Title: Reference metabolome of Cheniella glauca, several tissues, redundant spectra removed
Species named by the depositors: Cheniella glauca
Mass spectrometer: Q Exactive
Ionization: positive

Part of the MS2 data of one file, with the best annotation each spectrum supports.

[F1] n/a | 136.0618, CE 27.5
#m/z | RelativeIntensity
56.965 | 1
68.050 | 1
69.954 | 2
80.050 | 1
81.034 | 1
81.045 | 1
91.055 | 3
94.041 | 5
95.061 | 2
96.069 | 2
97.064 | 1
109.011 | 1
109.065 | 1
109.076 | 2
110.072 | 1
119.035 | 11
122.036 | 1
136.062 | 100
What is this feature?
The ion is C5H6N5+. Likely class: Imidazopyrimidines.
Assigned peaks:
- 136.062 = C5H6N5+ (precursor)
- 119.035 = C5H3N4+ (NH3 lost)
- 94.041 = C4H4N3+ (CH2N2 lost)
- 81.045 = C4H5N2+ (CHN3 lost)

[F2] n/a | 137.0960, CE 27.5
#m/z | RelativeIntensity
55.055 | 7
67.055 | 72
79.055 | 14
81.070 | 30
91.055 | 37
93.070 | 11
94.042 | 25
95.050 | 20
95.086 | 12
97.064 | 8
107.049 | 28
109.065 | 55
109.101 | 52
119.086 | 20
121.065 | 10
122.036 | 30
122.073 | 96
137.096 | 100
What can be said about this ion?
Ion C9H13O+, likely [M+H]+ of C9H12O; structure open.
Assigned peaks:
- 137.096 = C9H13O+ (precursor)
- 122.073 = C8H10O+•
- 121.065 = C8H9O+ (CH4 lost)
- 119.086 = C9H11+ (H2O lost)
- 109.101 = C8H13+ (CO lost)
- 109.065 = C7H9O+ (C2H4 lost)
- 107.049 = C7H7O+ (C2H6 lost)
- 97.064 = C6H9O+ (C3H4 lost)
- 95.086 = C7H11+ (C2H2O lost)
- 95.050 = C6H7O+ (C3H6 lost)
- 94.042 = C6H6O+•
- 93.070 = C7H9+ (C2H4O lost)
- 91.055 = C7H7+ (C2H6O lost)
- 81.070 = C6H9+ (C3H4O lost)
- 79.055 = C6H7+ (C3H6O lost)
- 67.055 = C5H7+ (C4H6O lost)
- 55.055 = C4H7+ (C5H6O lost)
Candidates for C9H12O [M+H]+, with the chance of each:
- Mesitol, Cc1cc(C)c(O)c(C)c1, p=0.40
- 2,4,4-trimethylcyclohexa-2,5-dien-1-one, CC1=CC(C)(C)C=CC1=O, p=0.20
- 2,3,6-Trimethylphenol, Cc1ccc(C)c(O)c1C, p=0.06
- 3,4,5-trimethylphenol, Cc1cc(O)cc(C)c1C, p=0.05
- 2,3,5-trimethylphenol, Cc1cc(C)c(C)c(O)c1, p=0.04
- not listed, p=0.25

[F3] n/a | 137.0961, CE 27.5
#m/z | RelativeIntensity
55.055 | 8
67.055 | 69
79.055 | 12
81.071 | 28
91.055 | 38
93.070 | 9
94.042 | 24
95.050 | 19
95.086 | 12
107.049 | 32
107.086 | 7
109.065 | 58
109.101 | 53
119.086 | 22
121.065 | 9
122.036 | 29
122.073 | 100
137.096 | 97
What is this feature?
Ion C9H13O+, likely [M+H]+ of C9H12O; structure open.
Assigned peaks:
- 137.096 = C9H13O+ (precursor)
- 122.073 = C8H10O+•
- 121.065 = C8H9O+ (CH4 lost)
- 119.086 = C9H11+ (H2O lost)
- 109.101 = C8H13+ (CO lost)
- 109.065 = C7H9O+ (C2H4 lost)
- 107.086 = C8H11+ (CH2O lost)
- 107.049 = C7H7O+ (C2H6 lost)
- 95.086 = C7H11+ (C2H2O lost)
- 95.050 = C6H7O+ (C3H6 lost)
- 94.042 = C6H6O+•
- 93.070 = C7H9+ (C2H4O lost)
- 91.055 = C7H7+ (C2H6O lost)
- 81.071 = C6H9+ (C3H4O lost)
- 79.055 = C6H7+ (C3H6O lost)
- 67.055 = C5H7+ (C4H6O lost)
- 55.055 = C4H7+ (C5H6O lost)
Candidates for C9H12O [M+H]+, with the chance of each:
- Mesitol, Cc1cc(C)c(O)c(C)c1, p=0.40
- 2,4,4-trimethylcyclohexa-2,5-dien-1-one, CC1=CC(C)(C)C=CC1=O, p=0.20
- 2,3,6-Trimethylphenol, Cc1ccc(C)c(O)c1C, p=0.06
- 3,4,5-trimethylphenol, Cc1cc(O)cc(C)c1C, p=0.05
- 2,3,5-trimethylphenol, Cc1cc(C)c(C)c(O)c1, p=0.04
- not listed, p=0.25

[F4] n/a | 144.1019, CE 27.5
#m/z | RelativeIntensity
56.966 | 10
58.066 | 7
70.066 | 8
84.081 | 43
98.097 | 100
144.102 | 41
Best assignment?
The ion is C7H14NO2+.
Assigned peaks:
- 144.102 = C7H14NO2+ (precursor)
- 98.097 = C6H12N+ (CH2O2 lost)
- 84.081 = C5H10N+ (C2H4O2 lost)
- 70.066 = C4H8N+ (C3H6O2 lost)
- 58.066 = C3H8N+ (C4H6O2 lost)

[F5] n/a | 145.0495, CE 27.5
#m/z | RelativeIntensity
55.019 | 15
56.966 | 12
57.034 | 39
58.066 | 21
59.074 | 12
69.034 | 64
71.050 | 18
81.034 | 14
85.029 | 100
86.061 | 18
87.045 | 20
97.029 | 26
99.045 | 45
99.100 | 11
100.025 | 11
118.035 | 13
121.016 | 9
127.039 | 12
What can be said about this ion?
The ion is C6H9O4+.
Assigned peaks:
- 127.039 = C6H7O3+ (H2O lost)
- 99.045 = C5H7O2+ (CH2O2 lost)
- 97.029 = C5H5O2+ (CH4O2 lost)
- 87.045 = C4H7O2+ (C2H2O2 lost)
- 85.029 = C4H5O2+ (C2H4O2 lost)
- 81.034 = C5H5O+ (CH2O2 + H2O lost)
- 71.050 = C4H7O+ (C2H2O3 lost)
- 69.034 = C4H5O+ (C2H4O3 lost)
- 57.034 = C3H5O+ (C3H4O3 lost)
- 55.019 = C3H3O+ (C3H6O3 lost)

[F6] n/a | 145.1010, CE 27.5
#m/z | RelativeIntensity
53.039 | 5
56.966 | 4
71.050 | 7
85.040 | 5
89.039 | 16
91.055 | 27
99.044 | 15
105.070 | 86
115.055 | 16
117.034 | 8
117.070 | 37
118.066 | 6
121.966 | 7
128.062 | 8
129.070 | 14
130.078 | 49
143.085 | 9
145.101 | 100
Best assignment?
The ion is C11H13+.
Assigned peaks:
- 145.101 = C11H13+ (precursor)
- 130.078 = C10H10+•
- 129.070 = C10H9+ (CH4 lost)
- 117.070 = C9H9+ (C2H4 lost)
- 115.055 = C9H7+ (C2H6 lost)
- 105.070 = C8H9+ (C3H4 lost)
- 91.055 = C7H7+ (C4H6 lost)
- 89.039 = C7H5+ (C4H8 lost)
- 53.039 = C4H5+ (C7H8 lost)

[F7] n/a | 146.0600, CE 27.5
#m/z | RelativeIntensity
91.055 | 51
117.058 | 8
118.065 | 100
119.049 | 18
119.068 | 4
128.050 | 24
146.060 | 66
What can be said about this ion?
The ion is C9H8NO+.
Assigned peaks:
- 146.060 = C9H8NO+ (precursor)
- 128.050 = C9H6N+ (H2O lost)
- 119.049 = C8H7O+ (HCN lost)
- 118.065 = C8H8N+ (CO lost)
- 91.055 = C7H7+ (C2HNO lost)

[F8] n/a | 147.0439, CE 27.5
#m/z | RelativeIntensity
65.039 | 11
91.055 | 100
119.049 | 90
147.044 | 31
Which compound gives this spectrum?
The ion is C9H7O2+.
Assigned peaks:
- 147.044 = C9H7O2+ (precursor)
- 119.049 = C8H7O+ (CO lost)
- 91.055 = C7H7+ (C2O2 lost)
- 65.039 = C5H5+ (C4H2O2 lost)
